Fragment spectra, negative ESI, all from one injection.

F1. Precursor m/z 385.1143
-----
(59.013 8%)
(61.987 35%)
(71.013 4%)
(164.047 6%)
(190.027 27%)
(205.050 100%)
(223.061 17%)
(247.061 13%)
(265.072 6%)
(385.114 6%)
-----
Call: Composition C17H21O10-; not identified further. Likely class: Cinnamic acids and derivatives. Observed at 3.7 min. Energy setting: 30.

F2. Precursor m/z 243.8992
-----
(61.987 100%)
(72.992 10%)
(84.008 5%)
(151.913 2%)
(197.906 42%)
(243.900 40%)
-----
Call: Not annotated. Observed at 3.5 min. Energy setting: 30.

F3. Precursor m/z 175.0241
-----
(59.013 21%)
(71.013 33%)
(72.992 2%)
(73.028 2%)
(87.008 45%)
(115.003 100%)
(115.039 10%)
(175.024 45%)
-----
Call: Neutral formula C6H8O6 ([M-H]-); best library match Ascorbic acid, SMILES O=C1OC(C(O)CO)C(O)=C1O. The isomer OCC(O)c1oc(O)c(O)c1O fits about as well. Observed at 3.5 min. Energy setting: 30.

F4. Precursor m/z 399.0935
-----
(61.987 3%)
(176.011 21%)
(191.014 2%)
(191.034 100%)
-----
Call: Composition C17H19O11-; not identified further. Observed at 3.5 min. Energy setting: 30.

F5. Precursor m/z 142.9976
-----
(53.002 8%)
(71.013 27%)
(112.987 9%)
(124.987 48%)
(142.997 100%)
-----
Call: Composition C5H3O5-; not identified further. Observed at 3.7 min. Energy setting: 30.

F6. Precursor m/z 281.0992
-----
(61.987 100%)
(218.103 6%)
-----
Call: Composition C9H17N2O8-; not identified further. Observed at 3.4 min. Energy setting: 30.

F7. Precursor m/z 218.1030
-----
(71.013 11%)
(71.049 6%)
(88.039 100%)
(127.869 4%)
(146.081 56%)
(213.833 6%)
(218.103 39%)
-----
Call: Level 2: pantothenic acid | C9H17NO5 | [M-H]- | OC(=O)CCNC(=O)C(O)C(C)(C)CO. Class: Organic oxygen compounds / Organooxygen compounds. Observed at 3.5 min. Energy setting: 30.

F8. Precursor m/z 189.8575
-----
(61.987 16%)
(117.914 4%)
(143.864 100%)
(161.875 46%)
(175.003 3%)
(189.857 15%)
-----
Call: Not annotated. Observed at 3.6 min. Energy setting: 30.

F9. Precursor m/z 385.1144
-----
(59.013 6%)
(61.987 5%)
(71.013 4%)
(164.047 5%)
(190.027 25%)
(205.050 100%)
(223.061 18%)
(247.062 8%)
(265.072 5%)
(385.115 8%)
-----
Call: Composition C17H21O10-; not identified further. Likely class: Cinnamic acids and derivatives. Observed at 3.6 min. Energy setting: 30.

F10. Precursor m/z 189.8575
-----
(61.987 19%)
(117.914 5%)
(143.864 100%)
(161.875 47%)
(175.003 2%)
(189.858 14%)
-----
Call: No confident match or formula. Observed at 3.7 min. Energy setting: 30.

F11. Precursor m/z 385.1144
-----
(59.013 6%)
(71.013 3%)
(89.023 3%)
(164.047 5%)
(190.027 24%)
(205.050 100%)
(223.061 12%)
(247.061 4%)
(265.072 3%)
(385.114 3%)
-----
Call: Composition C17H21O10-; not identified further. Likely class: Cinnamic acids and derivatives. Observed at 3.5 min. Energy setting: 30.

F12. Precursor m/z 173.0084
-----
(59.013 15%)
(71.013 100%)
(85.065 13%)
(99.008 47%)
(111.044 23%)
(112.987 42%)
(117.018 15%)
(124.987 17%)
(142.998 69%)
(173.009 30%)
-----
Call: [M-H]- of C6H6O6. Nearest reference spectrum Dehydroascorbic acid, O=C1OC(C(O)CO)C(=O)C1=O; the fit is partial, so an isomer is as likely. Observed at 3.5 min. Energy setting: 30.

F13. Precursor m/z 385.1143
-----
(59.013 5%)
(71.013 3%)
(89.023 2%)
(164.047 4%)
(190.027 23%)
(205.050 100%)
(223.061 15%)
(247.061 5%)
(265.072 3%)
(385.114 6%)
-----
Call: Composition C17H21O10-; not identified further. Likely class: Cinnamic acids and derivatives. Observed at 3.5 min. Energy setting: 30.

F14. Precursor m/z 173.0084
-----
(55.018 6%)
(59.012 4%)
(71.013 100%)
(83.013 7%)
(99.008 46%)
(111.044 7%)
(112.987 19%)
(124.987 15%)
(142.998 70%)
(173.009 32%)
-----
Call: Level 2: Dehydroascorbic acid | C6H6O6 | [M-H]- | O=C1OC(C(O)CO)C(=O)C1=O. Belongs to Lactones. Observed at 3.7 min. Energy setting: 30.

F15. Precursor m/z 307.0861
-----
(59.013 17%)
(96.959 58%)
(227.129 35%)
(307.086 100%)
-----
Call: Likely formula C12H20O7S ([M-H]-, ion C12H19O7S-). Observed at 3.5 min. Energy setting: 30.
Structure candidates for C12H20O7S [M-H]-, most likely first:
- 11-sulfooxy-9,10-dihydrojasmonic acid, CC(CCCC1C(=O)CCC1CC(=O)O)OS(=O)(=O)O (0.16)
- 12-sulfooxy-9,10-dihydrojasmonic acid, O=C(O)CC1CCC(=O)C1CCCCCOS(=O)(=O)O (0.06)
- not listed (0.78)

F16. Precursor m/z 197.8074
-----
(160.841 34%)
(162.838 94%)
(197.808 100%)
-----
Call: Not annotated. Observed at 3.7 min. Energy setting: 30.

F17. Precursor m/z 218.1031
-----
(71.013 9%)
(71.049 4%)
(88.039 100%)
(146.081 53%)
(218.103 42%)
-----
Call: pantothenic acid, C9H17NO5, [M-H]-, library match (level 2). SMILES CC(C)(CO)C(O)C(=O)NCCC(=O)O. Observed at 3.3 min. Energy setting: 30.

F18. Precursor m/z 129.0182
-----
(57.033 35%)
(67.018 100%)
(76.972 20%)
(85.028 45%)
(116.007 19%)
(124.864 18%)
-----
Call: Composition C5H5O4-; not identified further. Observed at 3.7 min. Energy setting: 30.

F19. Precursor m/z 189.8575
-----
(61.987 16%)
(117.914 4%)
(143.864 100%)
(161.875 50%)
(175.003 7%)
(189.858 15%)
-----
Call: Unknown. Observed at 3.5 min. Energy setting: 30.

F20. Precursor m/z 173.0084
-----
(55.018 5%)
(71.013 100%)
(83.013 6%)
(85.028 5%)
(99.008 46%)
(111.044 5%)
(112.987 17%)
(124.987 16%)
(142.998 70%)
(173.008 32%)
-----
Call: [M-H]-, C6H6O6, O=C1OC(C(O)CO)C(=O)C1=O, Dehydroascorbic acid [level 2] Isomers are not excluded. Compound class: Organoheterocyclic compounds > Lactones. Observed at 3.7 min. Energy setting: 30.

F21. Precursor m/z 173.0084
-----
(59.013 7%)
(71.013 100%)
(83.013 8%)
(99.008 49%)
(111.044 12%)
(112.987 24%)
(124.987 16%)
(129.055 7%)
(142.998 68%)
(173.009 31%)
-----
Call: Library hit: Dehydroascorbic acid; C6H6O6; [M-H]-; O=C1OC(C(O)CO)C(=O)C1=O. Isomers are not excluded. (Lactones). Observed at 3.6 min. Energy setting: 30.

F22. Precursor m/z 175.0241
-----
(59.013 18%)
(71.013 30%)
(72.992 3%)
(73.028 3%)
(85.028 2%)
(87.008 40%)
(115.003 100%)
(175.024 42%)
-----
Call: [M-H]-, C6H8O6, OCC(O)C1OC(=O)C(O)=C1O, Ascorbic acid [level 2] Alternative with the same formula: OCC(O)c1oc(O)c(O)c1O. Observed at 3.3 min. Energy setting: 30.

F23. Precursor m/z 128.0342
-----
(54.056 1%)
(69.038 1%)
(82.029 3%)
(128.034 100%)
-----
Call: Composition C5H6NO3-; not identified further. Observed at 3.7 min. Energy setting: 30.

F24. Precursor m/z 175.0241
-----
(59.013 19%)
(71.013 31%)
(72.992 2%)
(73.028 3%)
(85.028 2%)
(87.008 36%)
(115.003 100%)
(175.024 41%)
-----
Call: Putatively Ascorbic acid (C6H8O6, [M-H]-): O=C1OC(C(O)CO)C(O)=C1O Could also be OCC(O)c1oc(O)c(O)c1O. Belongs to Dihydrofurans. Observed at 3.3 min. Energy setting: 30.

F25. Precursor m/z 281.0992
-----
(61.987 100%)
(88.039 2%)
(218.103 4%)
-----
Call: Composition C9H17N2O8-; not identified further. Observed at 3.3 min. Energy setting: 30.

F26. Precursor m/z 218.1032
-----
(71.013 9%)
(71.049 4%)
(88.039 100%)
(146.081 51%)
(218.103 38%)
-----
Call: C9H17NO5, seen as [M-H]-. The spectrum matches pantothenic acid, CC(C)(CO)C(O)C(=O)NCCC(=O)O (MSI level 2). Class: Organooxygen compounds. Observed at 3.4 min. Energy setting: 30.

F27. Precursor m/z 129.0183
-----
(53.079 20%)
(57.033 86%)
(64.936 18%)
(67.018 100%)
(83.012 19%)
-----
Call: Composition C5H5O4-; not identified further. Observed at 3.7 min. Energy setting: 30.

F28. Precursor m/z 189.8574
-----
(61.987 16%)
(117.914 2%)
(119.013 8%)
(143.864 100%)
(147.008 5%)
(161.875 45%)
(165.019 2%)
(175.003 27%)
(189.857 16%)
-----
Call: No annotation. Observed at 3.5 min. Energy setting: 30.

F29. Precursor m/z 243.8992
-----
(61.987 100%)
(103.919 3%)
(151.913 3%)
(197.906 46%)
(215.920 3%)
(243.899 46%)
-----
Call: No annotation. Observed at 3.3 min. Energy setting: 30.

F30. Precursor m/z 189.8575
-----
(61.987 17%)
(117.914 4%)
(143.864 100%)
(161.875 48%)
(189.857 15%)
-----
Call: Not annotated. Observed at 3.6 min. Energy setting: 30.

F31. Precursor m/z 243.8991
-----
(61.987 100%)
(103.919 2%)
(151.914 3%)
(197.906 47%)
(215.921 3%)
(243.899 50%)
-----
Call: No annotation. Observed at 3.3 min. Energy setting: 30.

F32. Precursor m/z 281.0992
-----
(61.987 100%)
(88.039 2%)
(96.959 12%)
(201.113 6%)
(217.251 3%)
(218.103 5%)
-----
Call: Composition C9H17N2O8-; not identified further. Observed at 3.4 min. Energy setting: 30.

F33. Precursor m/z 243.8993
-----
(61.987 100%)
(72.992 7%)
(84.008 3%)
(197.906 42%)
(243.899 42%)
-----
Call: No confident match or formula. Observed at 3.5 min. Energy setting: 30.

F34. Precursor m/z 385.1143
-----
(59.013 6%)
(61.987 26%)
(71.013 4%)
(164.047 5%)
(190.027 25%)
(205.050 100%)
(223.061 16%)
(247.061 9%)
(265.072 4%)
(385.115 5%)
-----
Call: Composition C17H21O10-; not identified further. Likely class: Cinnamic acids and derivatives. Observed at 3.6 min. Energy setting: 30.

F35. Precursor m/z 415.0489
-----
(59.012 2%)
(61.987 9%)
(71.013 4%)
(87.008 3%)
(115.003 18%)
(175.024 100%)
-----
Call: No annotation. Observed at 3.2 min. Energy setting: 30.

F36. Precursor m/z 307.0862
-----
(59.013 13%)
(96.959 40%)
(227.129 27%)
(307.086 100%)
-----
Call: Likely formula C12H20O7S ([M-H]-, ion C12H19O7S-). Observed at 3.6 min. Energy setting: 30.
Structure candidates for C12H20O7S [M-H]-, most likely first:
- 11-sulfooxy-9,10-dihydrojasmonic acid, CC(CCCC1C(=O)CCC1CC(=O)O)OS(=O)(=O)O (0.16)
- 12-sulfooxy-9,10-dihydrojasmonic acid, O=C(O)CC1CCC(=O)C1CCCCCOS(=O)(=O)O (0.06)
- not listed (0.78)

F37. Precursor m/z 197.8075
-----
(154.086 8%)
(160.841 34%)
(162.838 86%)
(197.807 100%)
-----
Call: Unknown. Observed at 3.6 min. Energy setting: 30.

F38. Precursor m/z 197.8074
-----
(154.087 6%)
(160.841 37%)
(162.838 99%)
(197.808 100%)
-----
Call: Unknown. Observed at 3.7 min. Energy setting: 30.

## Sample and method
Organism or sample type: Arabidopsis thaliana
Instrument: Thermo Q Exactive HF hybrid Orbitrap
Sample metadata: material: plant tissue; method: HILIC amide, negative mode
Dataset: Arabidopsis Nit1 knockout metabolomics
